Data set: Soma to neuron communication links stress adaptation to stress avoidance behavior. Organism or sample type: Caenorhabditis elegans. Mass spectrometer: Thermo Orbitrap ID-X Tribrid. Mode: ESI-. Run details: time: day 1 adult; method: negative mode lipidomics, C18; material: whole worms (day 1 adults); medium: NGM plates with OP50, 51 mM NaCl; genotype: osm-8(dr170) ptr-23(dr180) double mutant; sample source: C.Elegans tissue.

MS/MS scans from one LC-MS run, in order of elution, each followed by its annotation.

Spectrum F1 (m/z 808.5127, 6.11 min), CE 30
168.0426 ... 20 (C4H11NO4P-);
225.1858 ... 100 (C14H25O2-);
227.9872 ... 14;
249.1868 ... 59 (C16H25O2-);
251.2027 ... 29;
257.2250 ... 17;
275.2023 ... 19 (C18H27O2-);
277.2161 ... 77;
301.2165 ... 88 (C20H29O2-);
734.4756 ... 38 (C41H69NO8P- loss of C3H6O2)
Result: Level 3: PC 34:6 | C42H72NO8P | [M+CH3COO]-.

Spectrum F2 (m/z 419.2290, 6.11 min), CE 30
57.0345 ... 37 (C3H5O-);
59.0140 ... 100 (C2H3O2-);
73.0296 ... 30 (C3H5O2-);
97.0656 ... 35 (C6H9O-);
113.0606 ... 39 (C6H9O2-);
243.2220 ... 34
Result: Composition C20H35O9-; not identified further. Confidence 0.94.

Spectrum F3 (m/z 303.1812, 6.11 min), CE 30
59.0138 ... 100 (C2H3O2-);
71.9763 ... 20;
87.0087 ... 45 (C3H3O3-);
185.0817 ... 20 (C9H13O4- loss of C6H14O2)
Result: Composition C15H27O6-; not identified further. Confidence 0.94.

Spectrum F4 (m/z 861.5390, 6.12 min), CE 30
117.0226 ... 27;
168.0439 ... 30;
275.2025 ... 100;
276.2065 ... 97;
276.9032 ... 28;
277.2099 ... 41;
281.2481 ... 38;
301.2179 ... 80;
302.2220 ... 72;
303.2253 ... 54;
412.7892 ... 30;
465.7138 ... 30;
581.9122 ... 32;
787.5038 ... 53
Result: Unknown.

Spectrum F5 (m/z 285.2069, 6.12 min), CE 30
59.0139 ... 85 (C2H3O2-);
267.1981 ... 25;
285.2080 ... 100 (C16H29O4- precursor)
Result: Composition C16H29O4-; not identified further. Confidence 0.99.

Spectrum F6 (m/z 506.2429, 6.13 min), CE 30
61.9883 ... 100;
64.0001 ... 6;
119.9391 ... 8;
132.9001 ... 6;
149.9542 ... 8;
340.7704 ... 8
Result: No confident match or formula.

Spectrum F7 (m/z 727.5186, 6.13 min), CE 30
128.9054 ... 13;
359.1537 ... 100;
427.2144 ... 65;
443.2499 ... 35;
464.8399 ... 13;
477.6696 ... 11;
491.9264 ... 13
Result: Not annotated.

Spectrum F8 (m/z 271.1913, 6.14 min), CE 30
59.0140 ... 49 (C2H3O2-);
87.0086 ... 100 (C3H3O3- loss of C12H24O);
169.0241 ... 40;
271.1922 ... 97 (C15H27O4- precursor)
Result: Composition C15H27O4-; not identified further. Confidence 0.98.

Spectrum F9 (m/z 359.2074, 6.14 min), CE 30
57.0346 ... 16 (C3H5O-);
59.0138 ... 100 (C2H3O2-);
87.0088 ... 18 (C3H3O3-);
87.0455 ... 16 (C4H7O2-);
97.0655 ... 14 (C6H9O-);
350.7228 ... 13
Result: Composition C18H31O7-; not identified further. Confidence 0.98.

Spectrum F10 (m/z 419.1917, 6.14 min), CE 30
57.0346 ... 26 (C3H5O-);
59.0139 ... 100 (C2H3O2-);
97.0659 ... 28 (C6H9O-);
99.0455 ... 23 (C5H7O2-);
288.9979 ... 25
Result: Composition C19H31O10-; not identified further. Confidence 0.98.

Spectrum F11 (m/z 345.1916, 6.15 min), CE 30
51.0332 ... 16;
57.0347 ... 20 (C3H5O-);
59.0139 ... 100 (C2H3O2-);
73.0296 ... 19 (C3H5O2-);
87.0087 ... 28 (C3H3O3-);
113.0612 ... 27 (C6H9O2-);
141.0698 ... 16;
159.0688 ... 15
Result: Composition C17H29O7-; not identified further. Confidence 0.98.

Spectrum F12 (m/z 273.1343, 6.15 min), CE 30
59.0137 ... 100 (C2H3O2-);
87.0087 ... 29 (C3H3O3- loss of C10H18O3);
106.0056 ... 18;
213.0777 ... 79 (C10H13O5- loss of C3H8O);
219.2108 ... 21;
273.1359 ... 71 (C13H21O6- precursor)
Result: Composition C13H21O6-; not identified further. Confidence 0.90.

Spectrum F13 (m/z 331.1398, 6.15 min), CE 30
59.0137 ... 100 (C2H3O2-);
85.0717 ... 8;
87.0087 ... 17 (C3H3O3-);
271.1190 ... 20 (C13H19O6- loss of C2H4O2);
271.9020 ... 9
Result: Composition C15H23O8-; not identified further. Confidence 0.99.

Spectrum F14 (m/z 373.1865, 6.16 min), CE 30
59.0137 ... 100 (C2H3O2-);
87.0087 ... 20 (C3H3O3-);
151.8642 ... 13;
224.2847 ... 13
Result: Composition C18H29O8-; not identified further. Confidence 0.97.

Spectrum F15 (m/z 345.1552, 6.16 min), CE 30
54.9195 ... 19;
59.0139 ... 100 (C2H3O2-);
87.0085 ... 48 (C3H3O3-);
155.9763 ... 20;
266.8477 ... 19;
345.1552 ... 43 (C16H25O8- precursor)
Result: Composition C16H25O8-; not identified further. Confidence 0.91.

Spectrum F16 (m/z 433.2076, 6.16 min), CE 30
59.0138 ... 100 (C2H3O2-);
87.0087 ... 30 (C3H3O3-);
99.0449 ... 26 (C5H7O2-);
137.8978 ... 13;
383.2543 ... 15
Result: Composition C20H33O10-; not identified further. Confidence 0.97.

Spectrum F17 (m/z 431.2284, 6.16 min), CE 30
57.0347 ... 32 (C3H5O-);
59.0140 ... 100 (C2H3O2-);
83.8888 ... 26;
87.0089 ... 41 (C3H3O3-);
113.0613 ... 30 (C6H9O2-)
Result: Composition C21H35O9-; not identified further. Confidence 0.91.

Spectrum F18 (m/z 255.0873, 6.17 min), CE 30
57.0342 ... 74 (C3H5O- loss of C9H10O5);
59.0136 ... 78 (C2H3O2- loss of C10H12O4);
87.0086 ... 100 (C3H3O3- loss of C9H12O3);
154.1922 ... 82;
173.0467 ... 72;
174.8387 ... 71
Result: Composition C12H15O6-; not identified further. Confidence 0.91.

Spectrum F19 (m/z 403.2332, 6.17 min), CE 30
57.0347 ... 25 (C3H5O-);
59.0138 ... 100 (C2H3O2-);
97.0654 ... 25 (C6H9O-);
320.1825 ... 22
Result: Composition C20H35O8-; not identified further. Confidence 0.95.

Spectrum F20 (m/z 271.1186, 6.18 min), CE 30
73.0296 ... 26 (C3H5O2- loss of C10H14O4);
87.0086 ... 31 (C3H3O3- loss of C10H16O3);
164.9069 ... 20;
183.1043 ... 29;
227.1292 ... 28 (C12H19O4- loss of CO2);
257.8018 ... 21;
271.1196 ... 100 (C13H19O6- precursor)
Result: Composition C13H19O6-; not identified further. Confidence 0.97.

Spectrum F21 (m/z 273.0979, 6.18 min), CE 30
57.0346 ... 21 (C3H5O-);
59.0138 ... 100 (C2H3O2-);
70.0041 ... 18;
87.0089 ... 58 (C3H3O3- loss of C9H14O4);
113.0613 ... 23 (C6H9O2- loss of C6H8O5);
213.0757 ... 91;
238.0526 ... 20;
254.8445 ... 19;
273.0993 ... 66 (C12H17O7- precursor)
Result: Composition C12H17O7-; not identified further. Confidence 0.99.

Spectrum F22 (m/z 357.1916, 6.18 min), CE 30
59.0138 ... 100 (C2H3O2-);
87.0089 ... 67 (C3H3O3-);
111.0826 ... 32;
143.0710 ... 39 (C7H11O3-);
297.8244 ... 28
Result: Composition C18H29O7-; not identified further. Confidence 0.91.

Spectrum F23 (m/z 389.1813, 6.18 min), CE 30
59.0138 ... 100 (C2H3O2-);
83.9925 ... 6;
87.0088 ... 9 (C3H3O3-);
99.0448 ... 9 (C5H7O2-);
118.0215 ... 7;
226.0131 ... 7
Result: Composition C18H29O9-; not identified further. Confidence 0.98.

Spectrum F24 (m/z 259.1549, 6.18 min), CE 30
57.0348 ... 14 (C3H5O-);
59.0137 ... 60 (C2H3O2-);
87.0087 ... 100 (C3H3O3- loss of C10H20O2);
99.0454 ... 29 (C5H7O2- loss of C8H16O3);
113.0608 ... 23 (C6H9O2- loss of C7H14O3);
143.0709 ... 13 (C7H11O3- loss of C6H12O2);
222.1976 ... 13;
259.1550 ... 32 (C13H23O5- precursor)
Result: Composition C13H23O5-; not identified further. Confidence 0.99.

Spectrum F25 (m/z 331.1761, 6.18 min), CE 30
53.0505 ... 7;
59.0138 ... 100 (C2H3O2-);
87.0089 ... 10 (C3H3O3-);
98.1312 ... 7;
113.0601 ... 8 (C6H9O2-);
238.8395 ... 7;
271.1191 ... 20 (C13H19O6- loss of C3H8O);
272.7319 ... 7;
331.1793 ... 15 (C16H27O7- precursor)
Result: Composition C16H27O7-; not identified further. Confidence 0.98.

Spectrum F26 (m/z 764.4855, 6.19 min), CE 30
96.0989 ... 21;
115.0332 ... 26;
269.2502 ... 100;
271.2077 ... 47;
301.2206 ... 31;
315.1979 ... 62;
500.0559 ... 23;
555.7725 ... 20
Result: No annotation.

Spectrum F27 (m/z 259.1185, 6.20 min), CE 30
57.0346 ... 15 (C3H5O-);
59.0138 ... 52 (C2H3O2-);
73.0294 ... 13 (C3H5O2- loss of C9H14O4);
87.0086 ... 86 (C3H3O3- loss of C9H16O3);
95.0502 ... 7 (C6H7O- loss of C6H12O5);
97.0657 ... 9 (C6H9O- loss of C6H10O5);
99.0451 ... 23 (C5H7O2- loss of C7H12O4);
111.0815 ... 12 (C7H11O- loss of C5H8O5);
113.0607 ... 11 (C6H9O2- loss of C6H10O4);
127.0402 ... 6 (C6H7O3- loss of C6H12O3);
143.0714 ... 16 (C7H11O3- loss of C5H8O3);
153.0921 ... 8 (C9H13O2- loss of C3H6O4);
215.0927 ... 7 (C10H15O5- loss of C2H4O);
259.1194 ... 100 (C12H19O6- precursor)
Result: Composition C12H19O6-; not identified further. Confidence 0.99.

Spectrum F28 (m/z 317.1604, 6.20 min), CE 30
57.0347 ... 25 (C3H5O-);
59.0138 ... 97 (C2H3O2-);
87.0088 ... 23 (C3H3O3-);
99.0450 ... 100 (C5H7O2-);
109.0747 ... 17;
113.0612 ... 38 (C6H9O2-);
236.7540 ... 14;
257.1072 ... 15;
317.1616 ... 34 (C15H25O7- precursor)
Result: Composition C15H25O7-; not identified further. Confidence 0.92.

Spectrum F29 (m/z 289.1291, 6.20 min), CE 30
59.0138 ... 100 (C2H3O2-);
86.9912 ... 9;
97.0661 ... 10 (C6H9O- loss of C7H12O6);
113.0608 ... 20 (C6H9O2- loss of C7H12O5);
289.1304 ... 18 (C13H21O7- precursor)
Result: Composition C13H21O7-; not identified further. Confidence 0.99.

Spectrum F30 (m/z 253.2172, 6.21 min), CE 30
57.0491 ... 10;
101.0517 ... 9;
209.0554 ... 10;
209.0798 ... 10;
209.1540 ... 57 (C13H21O2- loss of C3H8);
253.2168 ... 100 (C16H29O2- precursor)
Result: Composition C16H29O2-; not identified further. Confidence 1.00.

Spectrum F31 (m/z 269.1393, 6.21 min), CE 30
59.0136 ... 58 (C2H3O2-);
72.9931 ... 100 (C2HO3- loss of C12H20O2);
82.9560 ... 43;
211.1924 ... 58
Result: Composition C14H21O5-; not identified further. Confidence 0.98.

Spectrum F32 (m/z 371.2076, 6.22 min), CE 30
59.0139 ... 100 (C2H3O2-);
87.0089 ... 43 (C3H3O3-);
99.0450 ... 32 (C5H7O2-);
371.2114 ... 33 (C19H31O7- precursor)
Result: Composition C19H31O7-; not identified further. Confidence 0.99.

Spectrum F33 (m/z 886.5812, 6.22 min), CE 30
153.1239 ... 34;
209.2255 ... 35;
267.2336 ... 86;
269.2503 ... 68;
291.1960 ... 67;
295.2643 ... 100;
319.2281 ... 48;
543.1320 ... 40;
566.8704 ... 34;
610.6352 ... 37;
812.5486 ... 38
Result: Not annotated.
